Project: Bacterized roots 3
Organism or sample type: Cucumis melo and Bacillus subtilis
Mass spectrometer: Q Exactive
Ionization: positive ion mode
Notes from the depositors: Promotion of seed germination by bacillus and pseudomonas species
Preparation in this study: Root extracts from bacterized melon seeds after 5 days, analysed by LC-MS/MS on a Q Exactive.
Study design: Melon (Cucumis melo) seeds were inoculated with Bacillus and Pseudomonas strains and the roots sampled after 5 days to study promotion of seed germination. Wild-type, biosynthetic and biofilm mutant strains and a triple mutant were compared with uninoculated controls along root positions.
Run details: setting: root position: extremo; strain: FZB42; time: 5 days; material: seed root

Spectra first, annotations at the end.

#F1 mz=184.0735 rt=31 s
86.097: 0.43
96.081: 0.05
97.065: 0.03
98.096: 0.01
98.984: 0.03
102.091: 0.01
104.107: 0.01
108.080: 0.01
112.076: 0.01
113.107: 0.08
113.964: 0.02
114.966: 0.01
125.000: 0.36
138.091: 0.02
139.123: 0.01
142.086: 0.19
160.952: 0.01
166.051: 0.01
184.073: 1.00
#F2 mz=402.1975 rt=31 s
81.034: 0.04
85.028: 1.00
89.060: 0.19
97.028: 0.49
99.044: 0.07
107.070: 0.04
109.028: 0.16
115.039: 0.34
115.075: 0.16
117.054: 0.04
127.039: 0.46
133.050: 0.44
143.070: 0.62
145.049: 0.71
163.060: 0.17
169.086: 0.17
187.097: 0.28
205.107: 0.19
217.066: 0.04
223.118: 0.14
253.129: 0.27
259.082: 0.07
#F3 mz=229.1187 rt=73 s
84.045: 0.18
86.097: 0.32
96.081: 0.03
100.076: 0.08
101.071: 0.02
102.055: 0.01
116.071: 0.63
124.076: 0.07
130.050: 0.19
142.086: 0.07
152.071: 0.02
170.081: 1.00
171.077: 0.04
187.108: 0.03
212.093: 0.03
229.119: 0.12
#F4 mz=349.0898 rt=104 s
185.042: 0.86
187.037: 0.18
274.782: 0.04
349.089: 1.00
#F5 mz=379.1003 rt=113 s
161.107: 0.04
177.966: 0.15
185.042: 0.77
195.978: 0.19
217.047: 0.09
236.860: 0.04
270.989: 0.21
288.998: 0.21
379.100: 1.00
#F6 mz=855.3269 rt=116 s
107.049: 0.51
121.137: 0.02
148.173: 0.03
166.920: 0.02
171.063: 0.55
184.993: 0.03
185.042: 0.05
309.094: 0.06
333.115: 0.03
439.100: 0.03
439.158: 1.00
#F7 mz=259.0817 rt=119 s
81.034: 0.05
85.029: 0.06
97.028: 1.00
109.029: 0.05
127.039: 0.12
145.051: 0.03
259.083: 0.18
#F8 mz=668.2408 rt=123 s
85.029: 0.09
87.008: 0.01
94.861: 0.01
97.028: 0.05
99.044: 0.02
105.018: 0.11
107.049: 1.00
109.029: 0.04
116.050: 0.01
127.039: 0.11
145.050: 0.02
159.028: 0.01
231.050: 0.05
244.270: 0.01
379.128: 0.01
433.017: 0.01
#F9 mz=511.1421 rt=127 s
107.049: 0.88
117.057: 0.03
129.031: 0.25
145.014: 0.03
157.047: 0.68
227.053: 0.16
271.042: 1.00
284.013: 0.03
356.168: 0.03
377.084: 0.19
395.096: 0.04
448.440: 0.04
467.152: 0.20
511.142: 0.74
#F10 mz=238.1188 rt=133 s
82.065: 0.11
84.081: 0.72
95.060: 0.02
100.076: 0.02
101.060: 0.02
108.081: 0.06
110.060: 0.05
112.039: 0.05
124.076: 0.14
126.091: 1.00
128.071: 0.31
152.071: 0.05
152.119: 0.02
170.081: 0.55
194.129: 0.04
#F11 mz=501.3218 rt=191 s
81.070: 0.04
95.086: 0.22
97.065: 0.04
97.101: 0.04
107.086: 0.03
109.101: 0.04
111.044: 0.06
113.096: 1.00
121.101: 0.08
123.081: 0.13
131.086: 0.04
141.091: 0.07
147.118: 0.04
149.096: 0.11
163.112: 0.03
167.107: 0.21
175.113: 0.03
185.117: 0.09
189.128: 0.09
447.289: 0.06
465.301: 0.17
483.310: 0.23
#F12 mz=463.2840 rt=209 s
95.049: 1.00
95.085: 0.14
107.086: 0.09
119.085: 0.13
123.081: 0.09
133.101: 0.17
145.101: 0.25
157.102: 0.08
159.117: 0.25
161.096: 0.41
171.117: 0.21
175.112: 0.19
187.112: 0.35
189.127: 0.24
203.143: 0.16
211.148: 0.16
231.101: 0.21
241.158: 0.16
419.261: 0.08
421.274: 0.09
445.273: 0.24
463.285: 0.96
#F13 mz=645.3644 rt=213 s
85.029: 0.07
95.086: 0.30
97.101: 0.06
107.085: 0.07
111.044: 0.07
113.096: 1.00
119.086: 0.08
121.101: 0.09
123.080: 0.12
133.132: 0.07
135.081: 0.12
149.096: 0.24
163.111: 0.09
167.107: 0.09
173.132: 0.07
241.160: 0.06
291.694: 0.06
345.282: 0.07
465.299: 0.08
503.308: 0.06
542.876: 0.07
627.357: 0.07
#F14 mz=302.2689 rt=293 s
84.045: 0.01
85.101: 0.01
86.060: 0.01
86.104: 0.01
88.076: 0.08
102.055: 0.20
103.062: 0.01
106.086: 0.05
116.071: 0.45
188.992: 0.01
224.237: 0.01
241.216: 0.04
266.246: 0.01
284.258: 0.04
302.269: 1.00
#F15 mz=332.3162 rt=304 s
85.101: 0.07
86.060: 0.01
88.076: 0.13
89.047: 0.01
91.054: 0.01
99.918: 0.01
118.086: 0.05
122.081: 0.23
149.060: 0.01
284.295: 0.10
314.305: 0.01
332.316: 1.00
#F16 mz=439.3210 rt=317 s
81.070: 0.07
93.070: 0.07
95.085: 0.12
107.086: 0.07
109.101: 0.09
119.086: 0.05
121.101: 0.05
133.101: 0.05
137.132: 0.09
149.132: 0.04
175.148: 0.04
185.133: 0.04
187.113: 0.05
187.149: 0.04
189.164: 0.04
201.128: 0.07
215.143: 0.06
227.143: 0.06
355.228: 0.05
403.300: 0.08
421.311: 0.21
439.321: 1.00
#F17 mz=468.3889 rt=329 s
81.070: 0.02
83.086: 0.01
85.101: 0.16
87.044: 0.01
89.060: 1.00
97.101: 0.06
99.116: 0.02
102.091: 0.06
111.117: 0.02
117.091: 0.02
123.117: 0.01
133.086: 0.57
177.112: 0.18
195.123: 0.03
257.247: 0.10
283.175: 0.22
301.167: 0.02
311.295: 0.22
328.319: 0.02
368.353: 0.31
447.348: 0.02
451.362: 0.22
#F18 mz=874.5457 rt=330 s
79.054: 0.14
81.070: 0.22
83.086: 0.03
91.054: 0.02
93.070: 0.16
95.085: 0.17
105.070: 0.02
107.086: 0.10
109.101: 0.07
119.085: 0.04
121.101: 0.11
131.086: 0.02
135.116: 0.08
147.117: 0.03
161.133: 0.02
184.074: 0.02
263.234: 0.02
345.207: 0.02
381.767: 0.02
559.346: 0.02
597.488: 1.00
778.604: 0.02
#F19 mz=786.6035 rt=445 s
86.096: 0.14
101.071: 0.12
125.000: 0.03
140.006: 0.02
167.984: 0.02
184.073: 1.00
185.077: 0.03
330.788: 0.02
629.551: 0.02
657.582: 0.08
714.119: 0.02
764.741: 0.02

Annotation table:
F1 (184.0735): Ion formula C5H15NO4P+; adduct and structure open.
Peak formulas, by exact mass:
184.073: C5H15NO4P+ (precursor)
125.000: C2H6O4P+ loss of C3H9N
98.984: H4O4P+ loss of C5H11N
86.097: C5H12N+ loss of H3PO4
F2 (402.1975): C15H32NO11+; most likely C15H28O11 as [M+NH4]+. No structure assigned.
Peak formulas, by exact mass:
253.129: C10H21O7+
223.118: C9H19O6+
205.107: C9H17O5+
187.097: C9H15O4+
169.086: C9H13O3+
163.060: C6H11O5+
145.049: C6H9O4+
143.070: C7H11O3+
133.050: C5H9O4+
127.039: C6H7O3+
117.054: C5H9O3+
115.075: C6H11O2+
115.039: C5H7O3+
109.028: C6H5O2+
99.044: C5H7O2+
97.028: C5H5O2+
89.060: C4H9O2+
85.028: C4H5O2+
F3 (229.1187): C10H17N2O4+; most likely C10H16N2O4 as [M+H]+. No structure assigned.
Peak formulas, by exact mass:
229.119: C10H17N2O4+ (precursor)
171.077: C7H11N2O3+ loss of C3H6O
170.081: C8H12NO3+ loss of C2H5NO
142.086: C7H12NO2+ loss of C3H5NO2
130.050: C5H8NO3+ loss of C5H9NO
124.076: C7H10NO+
116.071: C5H10NO2+
100.076: C5H10NO+
86.097: C5H12N+
84.045: C4H6NO+
F4 (349.0898): Ion formula C15H18NaO8+; adduct and structure open.
Chance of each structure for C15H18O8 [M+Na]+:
O=C(O)C=Cc1ccc(OC2OC(CO)C(O)C(O)C2O)cc1, p=14%
Coumaroyl Hexoside, O=C(C=Cc1ccc(O)cc1)OC1OC(CO)C(O)C(O)C1O, p=12%
O=C(C=C(O)c1ccccc1)OC1OC(CO)C(O)C(O)C1O, p=6%
O=C(O)C=Cc1ccccc1OC1OC(CO)C(O)C(O)C1O, p=6%
something else, p=62%
Peak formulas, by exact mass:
349.089: C15H18NaO8+ (precursor)
187.037: C9H8NaO3+
185.042: C6H10NaO5+
F5 (379.1003): C16H20NaO9+; most likely C16H20O9 as [M+Na]+. No structure assigned.
Chance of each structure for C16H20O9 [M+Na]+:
Feruloyl Hexoside, COc1cc(C=CC(=O)OC2OC(CO)C(O)C(O)C2O)ccc1O, p=13%
COc1cc(C=CC(=O)O)ccc1OC1OC(CO)C(O)C(O)C1O, p=9%
COc1ccc(C=CC(=O)OC2OC(CO)C(O)C(O)C2O)cc1O, p=4%
COc1ccc(C=CC(=O)O)cc1OC1OC(CO)C(O)C(O)C1O, p=4%
something else, p=70%
Peak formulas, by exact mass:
379.100: C16H20NaO9+ (precursor)
217.047: C10H10NaO4+
185.042: C6H10NaO5+
F6 (855.3269): Ion formula C38H56NaO20+; adduct and structure open. Class: Organooxygen compounds.
Peak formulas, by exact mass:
309.094: C13H18NaO7+
185.042: C6H10NaO5+
171.063: C6H12NaO4+
107.049: C7H7O+
F7 (259.0817): Ion formula C11H15O7+; adduct and structure open.
Chance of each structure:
Ranunculin, O=C1C=CC(COC2OC(CO)C(O)C(O)C2O)O1 as [M+H-H2O]+, p=19%
O=CCC1OCC2OC3OC(CC=O)OC3C2O1 as [M+H]+, p=9%
Protoanemonin hydrate glucoside, CC1(OC2OC(CO)C(O)C(O)C2O)C=CC(=O)O1 as [M+H-H2O]+, p=3%
something else, p=69%
Peak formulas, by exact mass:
259.083: C11H15O7+ (precursor)
127.039: C6H7O3+
109.029: C6H5O2+
97.028: C5H5O2+
85.029: C4H5O2+
81.034: C5H5O+
F8 (668.2408): C27H42NO18+; most likely C27H38O18 as [M+NH4]+. No structure assigned.
Peak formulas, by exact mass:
231.050: C9H11O7+
127.039: C6H7O3+
107.049: C7H7O+
105.018: C3H5O4+
97.028: C5H5O2+
85.029: C4H5O2+
F9 (511.1421): C21H28NaO13+; most likely C21H28O13 as [M+Na]+. No structure assigned. Class: Organooxygen compounds.
Peak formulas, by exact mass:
511.142: C21H28NaO13+ (precursor)
467.152: C20H28NaO11+ loss of CO2
377.084: C16H18NaO9+
271.042: C9H12NaO8+
227.053: C8H12NaO6+
157.047: C5H10NaO4+
129.031: C7H6NaO+
107.049: C7H7O+
F10 (238.1188): C11H16N3O3+; most likely C11H15N3O3 as [M+H]+. No structure assigned.
Peak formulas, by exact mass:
194.129: C10H16N3O+ loss of CO2
170.081: C8H12NO3+ loss of C3H4N2
152.071: C8H10NO2+ loss of C3H6N2O
128.071: C6H10NO2+
126.091: C7H12NO+
124.076: C7H10NO+
112.039: C5H6NO2+
110.060: C6H8NO+
108.081: C7H10N+
84.081: C5H10N+
82.065: C5H8N+
F11 (501.3218): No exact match. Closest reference: Cucurbitacin IIb, CC(C)(O)CCC(=O)C(C)(O)C1C(O)CC2(C)C3CC=C4C(CC(O)C(O)C4(C)C)C3(C)C(=O)CC12C ([M+H-H2O]+ 503.3367), shifted by -2.0157 (-H2). That gives C30H45O6+. The formula is firmer than the structure.
Peak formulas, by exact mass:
483.310: C30H43O5+ loss of H2O
465.301: C30H41O4+ loss of 2 H2O
447.289: C30H39O3+ loss of 3 H2O
189.128: C13H17O+
185.117: C10H17O3+
175.113: C12H15O+
167.107: C10H15O2+
163.112: C11H15O+
149.096: C10H13O+
141.091: C8H13O2+
131.086: C10H11+
123.081: C8H11O+
121.101: C9H13+
113.096: C7H13O+
111.044: C6H7O2+
109.101: C8H13+
107.086: C8H11+
97.065: C6H9O+
95.086: C7H11+
F12 (463.2840): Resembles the [M+H-2H2O]+ spectrum of Cucurbitacin D (CC(C)(O)C=CC(=O)C(C)(O)C1C(O)CC2(C)C3CC=C4C(CC(O)C(=O)C4(C)C)C3(C)C(=O)CC12C, m/z 481.2949); the precursor differs by -H2O. That gives C30H39O4+. Treat the relationship as a lead only.
Peak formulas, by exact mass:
463.285: C30H39O4+ (precursor)
445.273: C30H37O3+ loss of H2O
421.274: C28H37O3+ loss of C2H2O
241.158: C17H21O+
231.101: C14H15O3+
211.148: C16H19+
189.127: C13H17O+
187.112: C13H15O+
175.112: C12H15O+
171.117: C13H15+
161.096: C11H13O+
159.117: C12H15+
157.102: C12H13+
145.101: C11H13+
133.101: C10H13+
123.081: C8H11O+
119.085: C9H11+
107.086: C8H11+
95.085: C7H11+
95.049: C6H7O+
F13 (645.3644): Ion formula C36H53O10+; adduct and structure open.
Peak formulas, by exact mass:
465.299: C30H41O4+
241.160: C17H21O+
173.132: C13H17+
167.107: C10H15O2+
163.111: C11H15O+
149.096: C10H13O+
135.081: C9H11O+
123.080: C8H11O+
121.101: C9H13+
119.086: C9H11+
113.096: C7H13O+
111.044: C6H7O2+
107.085: C8H11+
97.101: C7H13+
95.086: C7H11+
85.029: C4H5O2+
F14 (302.2689): C17H36NO3+; most likely C17H35NO3 as [M+H]+. No structure assigned.
Chance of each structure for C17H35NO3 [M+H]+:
CCCCCCCCCCCCCNC(C(=O)O)C(C)O, p=16%
N,N-bis(2-hydroxyethyl)tridecanamide, CCCCCCCCCCCCC(=O)N(CCO)CCO, p=6%
something else, p=78%
Peak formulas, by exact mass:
302.269: C17H36NO3+ (precursor)
284.258: C17H34NO2+ loss of H2O
241.216: C15H29O2+ loss of C2H7NO
116.071: C5H10NO2+
106.086: C4H12NO2+
102.055: C4H8NO2+
88.076: C4H10NO+
F15 (332.3162): Ion formula probably C19H42NO3+.
Peak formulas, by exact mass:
332.316: C19H42NO3+ (precursor)
314.305: C19H40NO2+ loss of H2O
284.295: C18H38NO+ loss of CH4O2
122.081: C4H12NO3+
118.086: C5H12NO2+
91.054: C7H7+
88.076: C4H10NO+
86.060: C4H8NO+
85.101: C6H13+
F16 (439.3210): Ion formula C29H43O3+; adduct and structure open.
Peak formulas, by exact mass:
439.321: C29H43O3+ (precursor)
421.311: C29H41O2+ loss of H2O
403.300: C29H39O+ loss of 2 H2O
355.228: C23H31O3+ loss of C6H12
227.143: C16H19O+
215.143: C15H19O+
201.128: C14H17O+
189.164: C14H21+
187.149: C14H19+
185.133: C14H17+
175.148: C13H19+
149.132: C11H17+
137.132: C10H17+
133.101: C10H13+
121.101: C9H13+
119.086: C9H11+
109.101: C8H13+
107.086: C8H11+
95.085: C7H11+
93.070: C7H9+
81.070: C6H9+
F17 (468.3889): Ion formula C24H54NO7+; adduct and structure open. Class: Organooxygen compounds.
Peak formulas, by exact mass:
451.362: C24H51O7+ loss of NH3
368.353: C23H46NO2+
283.175: C12H27O7+
257.247: C16H33O2+
97.101: C7H13+
85.101: C6H13+
F18 (874.5457): phosphatidylinositol; PI 36:5; C45H77O13P; [M+NH4]+.
Peak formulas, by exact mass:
135.116: C10H15+
121.101: C9H13+
109.101: C8H13+
107.086: C8H11+
95.085: C7H11+
93.070: C7H9+
81.070: C6H9+
79.054: C6H7+
F19 (786.6035): Fragments are those of a phosphatidylcholine. Mass fits PC 36:2, C44H84NO8P, as [M+H]+. Only the total of carbons and double bonds is known.
Peak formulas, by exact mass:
657.582: C43H77O4+
184.073: C5H15NO4P+
86.096: C5H12N+
